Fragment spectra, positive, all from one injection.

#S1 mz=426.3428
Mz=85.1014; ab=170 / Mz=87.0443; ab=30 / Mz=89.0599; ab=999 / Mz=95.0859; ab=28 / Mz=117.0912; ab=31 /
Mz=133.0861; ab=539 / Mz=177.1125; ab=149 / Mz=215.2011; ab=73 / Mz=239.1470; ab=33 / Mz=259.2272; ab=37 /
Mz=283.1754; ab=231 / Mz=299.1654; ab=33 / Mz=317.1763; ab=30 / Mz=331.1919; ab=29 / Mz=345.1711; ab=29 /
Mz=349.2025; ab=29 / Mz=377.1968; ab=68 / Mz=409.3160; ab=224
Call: Ion C21H48NO7+, likely [M+NH4]+ of C21H44O7; structure open. Class: Organooxygen compounds. Elutes at 9.9 min.
Fragment ions: 85.1014 = C6H13+; 89.0599 = C4H9O2+; 133.0861 = C6H13O3+; 177.1125 = C8H17O4+; 215.2011 = C13H27O2+; 283.1754 = C12H27O7+ loss of C9H21N; 409.3160 = C21H45O7+ loss of NH3
Structure candidates for C21H44O7 [M+NH4]+, most likely first: CCCCCCCCCOCCOCCOCCOCCOCCOCCO: 0.27; other: 0.73

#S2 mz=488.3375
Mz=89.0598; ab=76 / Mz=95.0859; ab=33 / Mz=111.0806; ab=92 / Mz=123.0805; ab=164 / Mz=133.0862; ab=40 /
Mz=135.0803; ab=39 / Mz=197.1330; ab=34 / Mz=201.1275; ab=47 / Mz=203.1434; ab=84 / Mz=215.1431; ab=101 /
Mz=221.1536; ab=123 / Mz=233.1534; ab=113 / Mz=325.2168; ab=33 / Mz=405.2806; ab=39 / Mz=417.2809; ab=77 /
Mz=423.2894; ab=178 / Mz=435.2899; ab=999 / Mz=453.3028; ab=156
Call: Ion C29H46NO5+, likely [M+NH4]+ of C29H42O5; structure open. Elutes at 10.0 min.
Fragment ions: 111.0806 = C7H11O+; 123.0805 = C8H11O+; 201.1275 = C14H17O+; 203.1434 = C14H19O+; 215.1431 = C15H19O+; 221.1536 = C14H21O2+; 233.1534 = C15H21O2+; 423.2894 = C28H39O3+ loss of CH7NO2; 435.2899 = C29H39O3+ loss of 2 H2O + NH3

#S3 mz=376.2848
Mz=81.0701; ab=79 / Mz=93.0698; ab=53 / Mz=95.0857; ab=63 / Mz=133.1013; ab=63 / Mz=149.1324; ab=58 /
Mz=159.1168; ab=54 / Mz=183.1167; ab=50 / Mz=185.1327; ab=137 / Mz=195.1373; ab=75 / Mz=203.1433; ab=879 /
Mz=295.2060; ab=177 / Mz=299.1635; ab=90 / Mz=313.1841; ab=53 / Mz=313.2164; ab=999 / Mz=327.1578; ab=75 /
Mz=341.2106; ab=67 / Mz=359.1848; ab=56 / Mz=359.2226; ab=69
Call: The ion is C23H38NO3+. Elutes at 10.1 min.
Fragment ions: 81.0701 = C6H9+; 93.0698 = C7H9+; 95.0857 = C7H11+; 133.1013 = C10H13+; 149.1324 = C11H17+; 159.1168 = C12H15+; 183.1167 = C14H15+ loss of C9H23NO3; 185.1327 = C14H17+ loss of C9H21NO3; 195.1373 = C12H19O2+ loss of C11H19NO; 203.1433 = C14H19O+ loss of C9H19NO2; 295.2060 = C21H27O+ loss of C2H11NO2; 313.2164 = C21H29O2+ loss of C2H9NO

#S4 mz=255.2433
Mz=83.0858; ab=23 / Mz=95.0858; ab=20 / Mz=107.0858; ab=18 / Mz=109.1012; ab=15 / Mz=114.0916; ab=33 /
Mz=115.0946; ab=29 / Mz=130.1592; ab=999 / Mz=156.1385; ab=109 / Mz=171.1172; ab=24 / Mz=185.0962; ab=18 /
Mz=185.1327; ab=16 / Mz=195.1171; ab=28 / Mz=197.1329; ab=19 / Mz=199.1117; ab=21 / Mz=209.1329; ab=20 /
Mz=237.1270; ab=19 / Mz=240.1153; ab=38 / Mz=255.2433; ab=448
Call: Ion C15H31N2O+, likely [M+H]+ of C15H30N2O; structure open. Class: Organic carbonic acids and derivatives. Elutes at 10.2 min.
Fragment ions: 130.1592 = C8H20N+ loss of C7H11NO; 156.1385 = C9H18NO+ loss of C6H13N; 255.2433 = C15H31N2O+ (precursor)
Structure candidates for C15H30N2O [M+H]+, most likely first: 1,1-dibutyl-3-cyclohexylurea, CCCCN(CCCC)C(=O)NC1CCCCC1: 0.32; 3-cyclohexyl-1,1-bis(2-methylpropyl)urea, CC(C)CN(CC(C)C)C(=O)NC1CCCCC1: 0.17; other: 0.51

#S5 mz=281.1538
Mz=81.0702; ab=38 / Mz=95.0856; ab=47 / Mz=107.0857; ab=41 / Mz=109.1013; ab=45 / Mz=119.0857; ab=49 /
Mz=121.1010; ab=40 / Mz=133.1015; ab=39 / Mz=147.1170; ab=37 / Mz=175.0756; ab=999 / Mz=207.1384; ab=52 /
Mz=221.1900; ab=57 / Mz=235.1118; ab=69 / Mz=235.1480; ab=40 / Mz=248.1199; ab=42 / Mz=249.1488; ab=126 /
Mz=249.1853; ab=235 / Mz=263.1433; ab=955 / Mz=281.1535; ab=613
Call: The ion is C19H21O2+. Elutes at 10.2 min.
Fragment ions: 95.0856 = C7H11+ loss of C12H10O2; 107.0857 = C8H11+ loss of C11H10O2; 109.1013 = C8H13+ loss of C11H8O2; 119.0857 = C9H11+ loss of C10H10O2; 121.1010 = C9H13+ loss of C10H8O2; 175.0756 = C11H11O2+ loss of C8H10; 235.1118 = C17H15O+ loss of C2H6O; 235.1480 = C18H19+ loss of CH2O2; 263.1433 = C19H19O+ loss of H2O; 281.1535 = C19H21O2+ (precursor)

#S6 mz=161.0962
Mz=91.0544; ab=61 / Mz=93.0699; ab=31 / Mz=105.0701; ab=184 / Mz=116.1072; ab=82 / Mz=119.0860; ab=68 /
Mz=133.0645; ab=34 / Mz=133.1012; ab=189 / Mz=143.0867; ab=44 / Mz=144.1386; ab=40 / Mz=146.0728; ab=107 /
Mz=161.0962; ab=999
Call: The ion is C11H13O+. Elutes at 10.3 min.
Fragment ions: 91.0544 = C7H7+ loss of C4H6O; 93.0699 = C7H9+ loss of C4H4O; 105.0701 = C8H9+ loss of C3H4O; 119.0860 = C9H11+ loss of C2H2O; 133.0645 = C9H9O+ loss of C2H4; 133.1012 = C10H13+ loss of CO; 146.0728 = C10H10O+•; 161.0962 = C11H13O+ (precursor)
Structure candidates, most likely first: 2,8-dimethyl-3,4-dihydro-2H-chromen-4-ol, Cc1cccc2c1OC(C)CC2O as [M+H-H2O]+: 0.04; 2,6-dimethyl-2H-chromene, Cc1ccc2c(c1)C=CC(C)O2 as [M+H]+: 0.03; 2,7-dimethyl-2H-chromene, Cc1ccc2c(c1)OC(C)C=C2 as [M+H]+: 0.03; Cc1ccc2c(c1)C(O)C(C)CO2 as [M+H-H2O]+ (in silico): 0.03; other: 0.87

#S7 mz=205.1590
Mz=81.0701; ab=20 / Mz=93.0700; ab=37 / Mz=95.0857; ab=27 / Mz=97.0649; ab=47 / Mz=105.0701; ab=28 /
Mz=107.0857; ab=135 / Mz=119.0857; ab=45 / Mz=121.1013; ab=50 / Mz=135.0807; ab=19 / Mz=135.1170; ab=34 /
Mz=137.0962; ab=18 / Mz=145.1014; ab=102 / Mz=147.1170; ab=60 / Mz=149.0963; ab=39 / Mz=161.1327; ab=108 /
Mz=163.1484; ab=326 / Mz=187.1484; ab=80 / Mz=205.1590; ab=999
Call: Level 3: related to the [M+H-2H2O]+ ion of 5-hydroxyculmorin, CC1(C)C(O)CCC2(C)C3C(O)CC2(C)C(O)C31, with -CH2 (-14.0157 Da). Ion formula C14H21O+. The scaffold is a hypothesis. Elutes at 10.3 min.
Fragment ions: 81.0701 = C6H9+ loss of C8H12O; 93.0700 = C7H9+ loss of C7H12O; 95.0857 = C7H11+ loss of C7H10O; 97.0649 = C6H9O+ loss of C8H12; 105.0701 = C8H9+ loss of C6H12O; 107.0857 = C8H11+ loss of C6H10O; 119.0857 = C9H11+ loss of C5H10O; 121.1013 = C9H13+ loss of C5H8O; 135.0807 = C9H11O+ loss of C5H10; 135.1170 = C10H15+ loss of C4H6O; 145.1014 = C11H13+ loss of C3H8O; 147.1170 = C11H15+ loss of C3H6O; 149.0963 = C10H13O+ loss of C4H8; 161.1327 = C12H17+ loss of C2H4O; 163.1484 = C12H19+ loss of C2H2O; 187.1484 = C14H19+ loss of H2O; 205.1590 = C14H21O+ (precursor)

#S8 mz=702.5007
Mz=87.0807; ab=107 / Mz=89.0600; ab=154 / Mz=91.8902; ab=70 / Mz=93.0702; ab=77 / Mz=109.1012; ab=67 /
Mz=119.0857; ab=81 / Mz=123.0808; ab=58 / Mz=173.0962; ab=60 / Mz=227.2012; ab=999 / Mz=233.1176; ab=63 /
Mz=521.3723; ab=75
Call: Ion C34H72NO13+, likely [M+NH4]+ of C34H68O13; structure open. Elutes at 10.4 min.
Fragment ions: 87.0807 = C5H11O+; 89.0600 = C4H9O2+; 93.0702 = C7H9+; 109.1012 = C8H13+; 119.0857 = C9H11+; 123.0808 = C8H11O+; 173.0962 = C12H13O+; 227.2012 = C14H27O2+; 233.1176 = C14H17O3+
Structure candidates for C34H68O13 [M+NH4]+, most likely first: CCCCCCCCCCCC(=O)OCCOCCOCCOCCOCCOCCOCCOCCOCCOCCOCCO: 0.41; other: 0.59

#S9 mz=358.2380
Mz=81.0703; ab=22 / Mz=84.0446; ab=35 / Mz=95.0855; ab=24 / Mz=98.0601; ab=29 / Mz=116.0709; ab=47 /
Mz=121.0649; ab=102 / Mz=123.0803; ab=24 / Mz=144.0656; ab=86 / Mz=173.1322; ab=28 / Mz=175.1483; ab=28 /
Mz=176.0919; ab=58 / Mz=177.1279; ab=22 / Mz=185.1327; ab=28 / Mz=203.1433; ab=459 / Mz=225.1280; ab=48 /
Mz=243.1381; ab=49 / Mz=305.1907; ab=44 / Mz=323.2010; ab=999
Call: The ion is C22H32NO3+. Elutes at 10.5 min.
Fragment ions: 121.0649 = C8H9O+; 203.1433 = C14H19O+ loss of C8H13NO2; 225.1280 = C16H17O+ loss of C6H15NO2; 243.1381 = C16H19O2+ loss of C6H13NO; 305.1907 = C22H25O+ loss of 2 H2O + NH3; 323.2010 = C22H27O2+ loss of H2O + NH3

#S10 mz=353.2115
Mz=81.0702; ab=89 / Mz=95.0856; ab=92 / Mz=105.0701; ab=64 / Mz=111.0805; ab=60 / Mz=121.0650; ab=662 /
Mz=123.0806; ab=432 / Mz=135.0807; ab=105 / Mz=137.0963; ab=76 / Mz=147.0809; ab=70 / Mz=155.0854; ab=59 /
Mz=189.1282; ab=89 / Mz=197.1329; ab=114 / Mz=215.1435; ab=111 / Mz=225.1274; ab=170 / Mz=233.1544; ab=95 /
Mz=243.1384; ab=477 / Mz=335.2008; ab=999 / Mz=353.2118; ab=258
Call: The ion is C23H29O3+. Elutes at 10.6 min.
Fragment ions: 81.0702 = C6H9+; 95.0856 = C7H11+; 105.0701 = C8H9+; 111.0805 = C7H11O+; 121.0650 = C8H9O+; 123.0806 = C8H11O+; 135.0807 = C9H11O+; 137.0963 = C9H13O+; 147.0809 = C10H11O+; 155.0854 = C12H11+ loss of C11H18O3; 189.1282 = C13H17O+ loss of C10H12O2; 197.1329 = C15H17+ loss of C8H12O3; 215.1435 = C15H19O+ loss of C8H10O2; 225.1274 = C16H17O+ loss of C7H12O2; 233.1544 = C15H21O2+ loss of C8H8O; 243.1384 = C16H19O2+ loss of C7H10O; 335.2008 = C23H27O2+ loss of H2O; 353.2118 = C23H29O3+ (precursor)

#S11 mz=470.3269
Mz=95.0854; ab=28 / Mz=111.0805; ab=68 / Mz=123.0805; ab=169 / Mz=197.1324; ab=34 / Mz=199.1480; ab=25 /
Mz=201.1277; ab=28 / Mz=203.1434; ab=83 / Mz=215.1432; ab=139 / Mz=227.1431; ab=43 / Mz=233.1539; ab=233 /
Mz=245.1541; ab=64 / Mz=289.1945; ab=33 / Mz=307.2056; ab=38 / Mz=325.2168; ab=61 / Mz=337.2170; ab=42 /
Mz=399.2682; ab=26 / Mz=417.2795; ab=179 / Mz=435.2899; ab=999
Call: The ion is C29H44NO4+. Elutes at 10.6 min.
Fragment ions: 111.0805 = C7H11O+; 123.0805 = C8H11O+; 203.1434 = C14H19O+; 215.1432 = C15H19O+; 227.1431 = C16H19O+; 233.1539 = C15H21O2+; 245.1541 = C16H21O2+; 325.2168 = C22H29O2+ loss of C7H15NO2; 337.2170 = C23H29O2+ loss of C6H15NO2; 417.2795 = C29H37O2+ loss of 2 H2O + NH3; 435.2899 = C29H39O3+ loss of H2O + NH3

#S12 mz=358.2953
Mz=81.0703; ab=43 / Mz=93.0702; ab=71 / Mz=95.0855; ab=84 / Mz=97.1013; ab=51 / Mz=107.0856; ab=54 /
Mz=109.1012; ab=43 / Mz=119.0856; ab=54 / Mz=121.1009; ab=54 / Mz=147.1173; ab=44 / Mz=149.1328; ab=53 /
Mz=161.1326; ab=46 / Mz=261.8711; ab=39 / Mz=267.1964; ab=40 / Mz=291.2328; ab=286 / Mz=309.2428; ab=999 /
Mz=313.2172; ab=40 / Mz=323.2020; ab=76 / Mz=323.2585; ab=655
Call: The ion is C20H40NO4+. Elutes at 10.7 min.
Fragment ions: 81.0703 = C6H9+; 93.0702 = C7H9+; 95.0855 = C7H11+; 97.1013 = C7H13+; 107.0856 = C8H11+; 109.1012 = C8H13+; 119.0856 = C9H11+; 121.1009 = C9H13+; 147.1173 = C11H15+; 149.1328 = C11H17+; 161.1326 = C12H17+ loss of C8H23NO4; 291.2328 = C19H31O2+ loss of CH9NO2; 309.2428 = C19H33O3+ loss of CH7NO; 323.2585 = C20H35O3+ loss of H2O + NH3

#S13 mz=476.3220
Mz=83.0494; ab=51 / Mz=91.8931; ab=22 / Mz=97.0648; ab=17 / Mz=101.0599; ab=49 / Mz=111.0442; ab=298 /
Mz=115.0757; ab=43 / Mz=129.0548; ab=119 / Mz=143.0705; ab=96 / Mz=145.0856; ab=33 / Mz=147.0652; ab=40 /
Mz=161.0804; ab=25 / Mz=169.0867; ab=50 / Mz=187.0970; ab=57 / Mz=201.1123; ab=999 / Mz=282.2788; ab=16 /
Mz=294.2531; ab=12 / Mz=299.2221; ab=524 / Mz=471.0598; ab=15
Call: Ion C24H46NO8+, likely [M+NH4]+ of C24H42O8; structure open. Elutes at 10.8 min.
Fragment ions: 83.0494 = C5H7O+; 101.0599 = C5H9O2+; 111.0442 = C6H7O2+; 115.0757 = C6H11O2+; 129.0548 = C6H9O3+; 143.0705 = C7H11O3+; 147.0652 = C6H11O4+; 169.0867 = C9H13O3+; 187.0970 = C9H15O4+; 201.1123 = C10H17O4+; 299.2221 = C17H31O4+ loss of C7H15NO4

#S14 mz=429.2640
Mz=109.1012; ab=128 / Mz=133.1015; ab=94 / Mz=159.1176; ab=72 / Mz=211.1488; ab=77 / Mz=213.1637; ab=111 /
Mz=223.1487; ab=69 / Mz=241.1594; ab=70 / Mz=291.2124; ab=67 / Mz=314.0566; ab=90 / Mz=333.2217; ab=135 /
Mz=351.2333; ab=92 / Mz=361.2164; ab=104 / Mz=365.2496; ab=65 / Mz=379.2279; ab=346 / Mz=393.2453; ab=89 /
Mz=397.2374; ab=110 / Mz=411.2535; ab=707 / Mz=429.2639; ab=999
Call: The ion is C26H37O5+. Elutes at 10.8 min.
Fragment ions: 109.1012 = C8H13+; 133.1015 = C10H13+; 159.1176 = C12H15+; 211.1488 = C16H19+; 213.1637 = C16H21+; 223.1487 = C17H19+; 241.1594 = C17H21O+ loss of C9H16O4; 333.2217 = C24H29O+ loss of C2H8O4; 351.2333 = C24H31O2+ loss of C2H6O3; 361.2164 = C25H29O2+ loss of CH8O3; 379.2279 = C25H31O3+ loss of CH6O2; 397.2374 = C25H33O4+ loss of CH4O; 411.2535 = C26H35O4+ loss of H2O; 429.2639 = C26H37O5+ (precursor)

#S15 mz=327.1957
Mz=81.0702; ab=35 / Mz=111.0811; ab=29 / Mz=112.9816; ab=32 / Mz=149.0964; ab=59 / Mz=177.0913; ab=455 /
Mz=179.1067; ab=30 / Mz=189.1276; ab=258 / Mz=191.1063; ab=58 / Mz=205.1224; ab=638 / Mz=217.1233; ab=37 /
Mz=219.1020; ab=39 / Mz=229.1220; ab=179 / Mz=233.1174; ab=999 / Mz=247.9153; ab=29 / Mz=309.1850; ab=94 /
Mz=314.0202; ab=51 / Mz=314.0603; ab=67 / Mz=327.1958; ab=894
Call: The ion is C21H27O3+. Elutes at 10.8 min.
Fragment ions: 149.0964 = C10H13O+ loss of C11H14O2; 177.0913 = C11H13O2+ loss of C10H14O; 189.1276 = C13H17O+ loss of C8H10O2; 191.1063 = C12H15O2+ loss of C9H12O; 205.1224 = C13H17O2+ loss of C8H10O; 229.1220 = C15H17O2+ loss of C6H10O; 233.1174 = C14H17O3+ loss of C7H10; 309.1850 = C21H25O2+ loss of H2O; 327.1958 = C21H27O3+ (precursor)

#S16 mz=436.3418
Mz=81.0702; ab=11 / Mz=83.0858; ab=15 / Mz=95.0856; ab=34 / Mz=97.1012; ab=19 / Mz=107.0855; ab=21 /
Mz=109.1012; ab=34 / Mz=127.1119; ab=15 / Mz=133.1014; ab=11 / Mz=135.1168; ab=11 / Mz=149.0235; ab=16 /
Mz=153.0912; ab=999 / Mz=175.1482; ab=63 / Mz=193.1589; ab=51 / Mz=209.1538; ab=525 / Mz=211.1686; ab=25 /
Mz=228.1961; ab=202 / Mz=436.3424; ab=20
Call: Ion formula probably C26H46NO4+. Elutes at 10.9 min.
Fragment ions: 153.0912 = C9H13O2+; 175.1482 = C13H19+; 193.1589 = C13H21O+; 209.1538 = C13H21O2+; 228.1961 = C13H26NO2+; 436.3424 = C26H46NO4+ (precursor)

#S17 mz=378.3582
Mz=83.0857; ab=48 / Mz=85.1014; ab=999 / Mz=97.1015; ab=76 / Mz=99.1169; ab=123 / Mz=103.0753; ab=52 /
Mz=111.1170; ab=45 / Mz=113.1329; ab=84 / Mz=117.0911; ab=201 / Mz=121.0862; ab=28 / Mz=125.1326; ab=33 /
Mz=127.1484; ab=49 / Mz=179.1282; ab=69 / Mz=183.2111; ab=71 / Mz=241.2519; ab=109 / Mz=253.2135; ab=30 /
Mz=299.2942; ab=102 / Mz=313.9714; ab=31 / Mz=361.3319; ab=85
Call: Ion C21H48NO4+, likely [M+NH4]+ of C21H44O4; structure open. Class: Organooxygen compounds. Elutes at 11.4 min.
Fragment ions: 83.0857 = C6H11+; 85.1014 = C6H13+; 97.1015 = C7H13+; 99.1169 = C7H15+; 103.0753 = C5H11O2+; 111.1170 = C8H15+; 113.1329 = C8H17+; 117.0911 = C6H13O2+; 127.1484 = C9H19+; 179.1282 = C8H19O4+ loss of C13H29N; 183.2111 = C13H27+ loss of C8H21NO4; 299.2942 = C19H39O2+ loss of C2H9NO2; 361.3319 = C21H45O4+ loss of NH3

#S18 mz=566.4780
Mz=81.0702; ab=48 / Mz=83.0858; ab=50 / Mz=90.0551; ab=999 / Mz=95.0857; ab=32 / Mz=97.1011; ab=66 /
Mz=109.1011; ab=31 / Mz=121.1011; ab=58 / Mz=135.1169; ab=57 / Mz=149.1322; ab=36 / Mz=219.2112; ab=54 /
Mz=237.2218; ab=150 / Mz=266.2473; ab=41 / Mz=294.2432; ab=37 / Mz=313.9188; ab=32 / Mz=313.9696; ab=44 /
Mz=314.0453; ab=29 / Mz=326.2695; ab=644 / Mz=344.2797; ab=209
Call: The ion is C34H64NO5+. Class: Carboxylic acids and derivatives. Elutes at 12.2 min.
Fragment ions: 81.0702 = C6H9+; 83.0858 = C6H11+; 90.0551 = C3H8NO2+; 97.1011 = C7H13+; 121.1011 = C9H13+; 135.1169 = C10H15+; 219.2112 = C16H27+; 237.2218 = C16H29O+; 266.2473 = C17H32NO+; 326.2695 = C19H36NO3+; 344.2797 = C19H38NO4+

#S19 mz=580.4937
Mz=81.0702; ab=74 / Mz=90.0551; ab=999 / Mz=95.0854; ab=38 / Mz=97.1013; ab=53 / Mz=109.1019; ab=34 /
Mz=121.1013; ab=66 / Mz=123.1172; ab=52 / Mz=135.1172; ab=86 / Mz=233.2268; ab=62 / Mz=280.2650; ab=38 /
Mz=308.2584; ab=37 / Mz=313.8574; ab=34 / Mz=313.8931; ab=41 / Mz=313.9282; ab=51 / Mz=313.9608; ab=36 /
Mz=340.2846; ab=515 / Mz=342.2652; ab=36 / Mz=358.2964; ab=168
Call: Ion C35H66NO5+, likely [M+H]+ of C35H65NO5; structure open. Class: Carboxylic acids and derivatives. Elutes at 12.8 min.
Fragment ions: 81.0702 = C6H9+; 90.0551 = C3H8NO2+; 97.1013 = C7H13+; 121.1013 = C9H13+; 123.1172 = C9H15+; 135.1172 = C10H15+; 233.2268 = C17H29+; 340.2846 = C20H38NO3+; 358.2964 = C20H40NO4+
Structure candidates for C35H65NO5 [M+H]+, most likely first: COC(=O)CNC(=O)CC(CCCCCCCCCCCC(C)C)OC(=O)CCC=CCCCCCCCC(C)C: 0.46; other: 0.54

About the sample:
Source given for the study: Ocean Environmental Samples
Mass spectrometer: Q Exactive
Sample: method: Q Exactive LC-MS
Project: 220420 PlumesBlooms EnvMetabOrbi
Keywords: Ocean
